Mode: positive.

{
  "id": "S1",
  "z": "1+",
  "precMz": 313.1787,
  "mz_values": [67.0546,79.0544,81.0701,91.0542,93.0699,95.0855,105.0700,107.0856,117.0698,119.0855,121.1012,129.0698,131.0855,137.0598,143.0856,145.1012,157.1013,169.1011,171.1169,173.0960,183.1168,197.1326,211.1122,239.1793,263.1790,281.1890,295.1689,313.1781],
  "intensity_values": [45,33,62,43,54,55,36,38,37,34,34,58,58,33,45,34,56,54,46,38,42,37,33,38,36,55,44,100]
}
Ion formula C20H25O3+; adduct and structure open. Elutes at 4.2 min.

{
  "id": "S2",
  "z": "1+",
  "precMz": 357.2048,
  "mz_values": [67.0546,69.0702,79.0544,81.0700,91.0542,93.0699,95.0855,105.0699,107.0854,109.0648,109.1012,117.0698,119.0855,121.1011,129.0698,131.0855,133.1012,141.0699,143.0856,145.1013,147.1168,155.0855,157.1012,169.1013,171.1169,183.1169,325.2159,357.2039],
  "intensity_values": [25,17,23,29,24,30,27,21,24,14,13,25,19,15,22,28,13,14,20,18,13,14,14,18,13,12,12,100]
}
Best ion formula, uncertain: C20H30NaO4+. This ion alone may not settle the call. Elutes at 4.2 min.

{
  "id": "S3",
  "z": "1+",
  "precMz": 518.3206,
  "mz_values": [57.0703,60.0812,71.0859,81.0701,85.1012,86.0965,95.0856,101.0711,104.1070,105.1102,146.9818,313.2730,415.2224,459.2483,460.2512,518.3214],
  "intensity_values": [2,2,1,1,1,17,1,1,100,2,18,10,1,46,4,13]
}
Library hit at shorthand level: LPC 16:0 | C24H50NO7P | [M+Na]+. Compound class: lysophosphatidylcholine. Elutes at 4.3 min.

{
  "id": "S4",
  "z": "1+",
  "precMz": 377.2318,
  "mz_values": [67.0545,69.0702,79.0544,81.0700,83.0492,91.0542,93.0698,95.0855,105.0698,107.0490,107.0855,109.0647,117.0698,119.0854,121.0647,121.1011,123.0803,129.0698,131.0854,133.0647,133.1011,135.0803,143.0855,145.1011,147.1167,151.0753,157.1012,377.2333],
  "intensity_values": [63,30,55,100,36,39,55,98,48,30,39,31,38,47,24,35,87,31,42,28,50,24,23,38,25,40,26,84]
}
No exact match. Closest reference: a known compound, CC1C2=CC(=O)OC2(O)CC2C1C(O)CC1C(C)(CO)CCCC21C ([M+H]+ 351.2166), shifted by +26.0157 (+C2H2). Formula C22H32O5, [M+H]+. Probably C2H2 more (two carbons and a double bond); the site is not known. The formula is firmer than the structure. Elutes at 3.6 min.

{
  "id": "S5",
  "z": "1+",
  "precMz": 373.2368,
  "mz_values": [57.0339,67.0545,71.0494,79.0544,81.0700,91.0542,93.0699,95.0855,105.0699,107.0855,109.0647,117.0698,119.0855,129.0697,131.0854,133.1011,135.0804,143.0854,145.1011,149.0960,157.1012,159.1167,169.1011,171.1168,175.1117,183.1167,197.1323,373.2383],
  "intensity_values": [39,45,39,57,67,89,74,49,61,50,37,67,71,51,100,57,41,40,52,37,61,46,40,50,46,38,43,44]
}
C23H33O4+; most likely C23H32O4 as [M+H]+. No structure assigned. Elutes at 3.7 min.
Candidates for C23H32O4 [M+H]+, with the chance of each: Prorenoate, CC12CCC(=O)C=C1C1CC1C1C2CCC2(C)C1CCC2(O)CCC(=O)O 0.16; CCC=CCC(O)C=CC=CCC=CC=CC(C=O)CC=CCCOC=O 0.06; other 0.78

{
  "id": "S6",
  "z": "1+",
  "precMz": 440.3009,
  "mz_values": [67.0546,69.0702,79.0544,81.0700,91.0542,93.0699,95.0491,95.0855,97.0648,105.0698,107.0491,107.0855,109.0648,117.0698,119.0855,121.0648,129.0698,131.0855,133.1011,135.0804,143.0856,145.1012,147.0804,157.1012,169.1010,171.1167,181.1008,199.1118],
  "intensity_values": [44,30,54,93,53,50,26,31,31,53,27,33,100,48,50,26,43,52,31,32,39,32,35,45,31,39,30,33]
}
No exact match. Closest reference: Limaprost, CCCCC(C)CC(O)C=CC1C(O)CC(=O)C1CCCCC=CC(=O)O ([M+NH4]+ 398.2901), shifted by +42.0106 (+C2H2O). So [M+NH4]+ of C24H38O6. The formula is firmer than the structure. Elutes at 3.8 min.

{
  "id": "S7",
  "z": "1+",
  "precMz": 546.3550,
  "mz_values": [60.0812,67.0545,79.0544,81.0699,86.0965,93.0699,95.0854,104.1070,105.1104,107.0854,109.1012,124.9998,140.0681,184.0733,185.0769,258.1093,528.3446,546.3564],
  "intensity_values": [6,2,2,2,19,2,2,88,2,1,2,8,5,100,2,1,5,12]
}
[M+H]+ of LPC 20:3, C28H52NO7P (rule-based lipid annotation). The chain is known only by its carbons and double bonds. Elutes at 4.3 min.

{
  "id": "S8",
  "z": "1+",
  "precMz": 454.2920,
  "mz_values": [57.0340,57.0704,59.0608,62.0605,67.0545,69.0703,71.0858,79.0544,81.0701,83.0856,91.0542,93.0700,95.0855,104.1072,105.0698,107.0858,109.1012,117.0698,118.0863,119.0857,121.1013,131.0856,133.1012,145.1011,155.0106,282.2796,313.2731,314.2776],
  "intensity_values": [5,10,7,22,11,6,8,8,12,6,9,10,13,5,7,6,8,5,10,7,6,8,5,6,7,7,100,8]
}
Lipid: LPE 16:0 (C21H44NO7P, [M+H]+). Elutes at 4.3 min.

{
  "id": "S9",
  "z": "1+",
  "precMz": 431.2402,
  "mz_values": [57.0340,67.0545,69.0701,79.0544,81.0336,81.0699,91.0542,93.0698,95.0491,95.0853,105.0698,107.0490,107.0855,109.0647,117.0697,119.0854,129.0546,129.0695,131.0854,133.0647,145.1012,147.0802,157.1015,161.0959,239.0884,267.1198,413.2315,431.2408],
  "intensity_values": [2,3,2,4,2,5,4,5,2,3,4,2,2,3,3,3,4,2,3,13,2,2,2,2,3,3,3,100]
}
Ion formula C23H36NaO6+; adduct and structure open. This ion alone may not settle the call. Elutes at 3.7 min.

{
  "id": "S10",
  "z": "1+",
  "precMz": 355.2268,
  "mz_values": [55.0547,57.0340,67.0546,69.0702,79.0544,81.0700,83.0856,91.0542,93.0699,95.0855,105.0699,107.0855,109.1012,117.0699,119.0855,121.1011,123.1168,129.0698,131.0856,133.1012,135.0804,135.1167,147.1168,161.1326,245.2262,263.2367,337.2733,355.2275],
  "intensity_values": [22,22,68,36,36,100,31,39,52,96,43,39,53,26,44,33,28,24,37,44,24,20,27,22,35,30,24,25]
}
Ion formula C23H31O3+; adduct and structure open. Elutes at 4.3 min.

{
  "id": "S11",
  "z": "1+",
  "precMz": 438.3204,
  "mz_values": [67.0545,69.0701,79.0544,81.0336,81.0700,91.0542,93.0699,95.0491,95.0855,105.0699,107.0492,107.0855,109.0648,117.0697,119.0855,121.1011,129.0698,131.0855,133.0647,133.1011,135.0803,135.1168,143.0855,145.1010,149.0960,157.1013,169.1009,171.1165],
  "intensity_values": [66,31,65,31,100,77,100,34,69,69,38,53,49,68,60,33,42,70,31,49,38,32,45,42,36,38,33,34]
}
Ion formula C25H44NO5+; adduct and structure open. Elutes at 4.0 min.

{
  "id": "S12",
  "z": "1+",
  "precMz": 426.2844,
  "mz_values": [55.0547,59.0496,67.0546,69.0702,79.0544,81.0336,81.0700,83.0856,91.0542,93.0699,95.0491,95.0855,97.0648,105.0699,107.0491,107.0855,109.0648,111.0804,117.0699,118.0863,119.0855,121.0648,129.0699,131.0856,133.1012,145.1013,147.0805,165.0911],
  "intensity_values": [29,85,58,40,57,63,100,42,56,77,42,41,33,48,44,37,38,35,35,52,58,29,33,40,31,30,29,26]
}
Ion formula C23H40NO6+; adduct and structure open. Elutes at 3.9 min.

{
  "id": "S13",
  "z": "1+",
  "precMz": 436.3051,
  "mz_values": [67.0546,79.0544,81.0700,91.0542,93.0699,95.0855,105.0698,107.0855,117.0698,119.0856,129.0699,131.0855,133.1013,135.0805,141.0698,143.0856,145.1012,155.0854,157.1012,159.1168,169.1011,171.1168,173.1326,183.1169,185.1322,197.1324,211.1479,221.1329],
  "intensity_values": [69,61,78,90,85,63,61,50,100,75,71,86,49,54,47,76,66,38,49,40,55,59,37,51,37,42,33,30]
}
Ion formula C25H42NO5+; adduct and structure open. Elutes at 4.3 min.

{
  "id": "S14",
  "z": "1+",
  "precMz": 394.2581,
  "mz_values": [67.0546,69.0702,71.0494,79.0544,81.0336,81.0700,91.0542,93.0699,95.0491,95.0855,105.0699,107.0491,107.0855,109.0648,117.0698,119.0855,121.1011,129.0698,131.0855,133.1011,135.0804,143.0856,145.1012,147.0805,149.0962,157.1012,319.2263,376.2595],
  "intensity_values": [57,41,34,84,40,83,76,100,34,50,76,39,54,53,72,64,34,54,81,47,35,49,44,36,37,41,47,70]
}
C22H36NO5+; most likely C22H32O5 as [M+NH4]+. No structure assigned. Elutes at 3.7 min.

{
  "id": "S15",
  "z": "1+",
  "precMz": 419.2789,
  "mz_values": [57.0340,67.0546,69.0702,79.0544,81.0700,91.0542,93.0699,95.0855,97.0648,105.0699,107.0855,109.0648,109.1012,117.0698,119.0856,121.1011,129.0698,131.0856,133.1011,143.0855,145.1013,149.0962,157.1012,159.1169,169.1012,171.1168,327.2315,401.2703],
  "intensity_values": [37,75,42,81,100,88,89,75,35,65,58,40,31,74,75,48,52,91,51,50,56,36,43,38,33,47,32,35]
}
Ion formula C25H39O5+; adduct and structure open. Elutes at 3.9 min.

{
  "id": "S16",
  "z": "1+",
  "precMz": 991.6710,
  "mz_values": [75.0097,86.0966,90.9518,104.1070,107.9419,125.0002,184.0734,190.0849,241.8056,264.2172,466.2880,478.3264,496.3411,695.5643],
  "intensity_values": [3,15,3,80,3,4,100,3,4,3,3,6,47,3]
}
Ion formula C48H101N2O14P2+; adduct and structure open. Class: Glycerophospholipids. Elutes at 4.3 min.

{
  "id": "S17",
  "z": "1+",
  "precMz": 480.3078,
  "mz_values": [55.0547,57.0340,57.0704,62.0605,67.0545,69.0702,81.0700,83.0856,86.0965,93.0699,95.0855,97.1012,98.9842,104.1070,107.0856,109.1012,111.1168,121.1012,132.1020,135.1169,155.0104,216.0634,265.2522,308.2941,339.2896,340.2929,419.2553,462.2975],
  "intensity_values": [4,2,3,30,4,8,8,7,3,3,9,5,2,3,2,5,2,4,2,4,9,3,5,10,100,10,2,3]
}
Lipid: LPE 18:1 (C23H46NO7P, [M+H]+). Double-bond position and branching are not determined. Elutes at 4.4 min.

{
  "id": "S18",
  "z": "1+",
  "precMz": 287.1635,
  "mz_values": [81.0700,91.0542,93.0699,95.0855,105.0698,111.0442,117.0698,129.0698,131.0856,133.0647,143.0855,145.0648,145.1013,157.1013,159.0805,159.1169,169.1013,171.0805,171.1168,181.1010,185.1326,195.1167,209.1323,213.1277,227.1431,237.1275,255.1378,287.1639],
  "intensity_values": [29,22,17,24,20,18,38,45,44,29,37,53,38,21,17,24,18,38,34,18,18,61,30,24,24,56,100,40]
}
Ion formula C18H23O3+; adduct and structure open. Elutes at 4.2 min.

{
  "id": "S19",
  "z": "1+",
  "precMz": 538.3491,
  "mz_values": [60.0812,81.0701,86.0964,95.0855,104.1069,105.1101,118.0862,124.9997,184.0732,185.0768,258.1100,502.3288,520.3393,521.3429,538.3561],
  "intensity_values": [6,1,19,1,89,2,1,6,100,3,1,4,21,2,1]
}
Lipid LPC 18:1;O (C26H52NO8P, [M+H]+); chains and positions are not fixed. Elutes at 3.6 min.

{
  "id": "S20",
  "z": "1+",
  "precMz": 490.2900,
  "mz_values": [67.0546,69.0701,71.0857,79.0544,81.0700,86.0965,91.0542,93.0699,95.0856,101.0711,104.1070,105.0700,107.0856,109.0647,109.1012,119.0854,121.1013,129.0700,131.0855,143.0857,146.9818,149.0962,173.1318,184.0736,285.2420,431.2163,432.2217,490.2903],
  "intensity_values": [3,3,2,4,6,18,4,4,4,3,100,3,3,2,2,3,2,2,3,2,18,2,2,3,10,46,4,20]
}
Tentative: LPC 14:0 (C22H46NO7P, [M+Na]+). Branching and the place of the chain on the backbone are not determined. Class: lysophosphatidylcholine. Elutes at 3.9 min.

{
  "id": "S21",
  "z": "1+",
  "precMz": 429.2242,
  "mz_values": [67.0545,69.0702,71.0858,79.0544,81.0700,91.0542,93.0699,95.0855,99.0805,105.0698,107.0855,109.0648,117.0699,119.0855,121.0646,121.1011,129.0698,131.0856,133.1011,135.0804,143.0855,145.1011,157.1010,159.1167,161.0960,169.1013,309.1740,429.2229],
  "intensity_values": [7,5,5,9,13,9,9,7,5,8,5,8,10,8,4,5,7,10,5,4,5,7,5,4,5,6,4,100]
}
C23H34NaO6+; most likely C23H34O6 as [M+Na]+. No structure assigned. Elutes at 3.8 min.

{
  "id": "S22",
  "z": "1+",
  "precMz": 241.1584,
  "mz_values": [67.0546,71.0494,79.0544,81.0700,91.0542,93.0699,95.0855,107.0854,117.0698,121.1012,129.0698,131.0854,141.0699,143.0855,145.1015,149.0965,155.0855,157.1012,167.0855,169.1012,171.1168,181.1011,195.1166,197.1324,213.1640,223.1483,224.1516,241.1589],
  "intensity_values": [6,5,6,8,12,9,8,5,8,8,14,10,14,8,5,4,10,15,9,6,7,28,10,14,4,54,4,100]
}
Ion formula C17H21O+; adduct and structure open. Elutes at 3.9 min.

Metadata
Source given for the study: environmental samples
Mass spectrometer: Q Exactive
Preparation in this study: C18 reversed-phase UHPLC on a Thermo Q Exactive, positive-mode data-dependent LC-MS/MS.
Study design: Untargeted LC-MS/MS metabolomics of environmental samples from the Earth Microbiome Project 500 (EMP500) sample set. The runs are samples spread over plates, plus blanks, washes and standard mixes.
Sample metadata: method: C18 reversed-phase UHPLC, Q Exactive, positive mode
Dataset: EMP 500 Metabolomics
MassIVE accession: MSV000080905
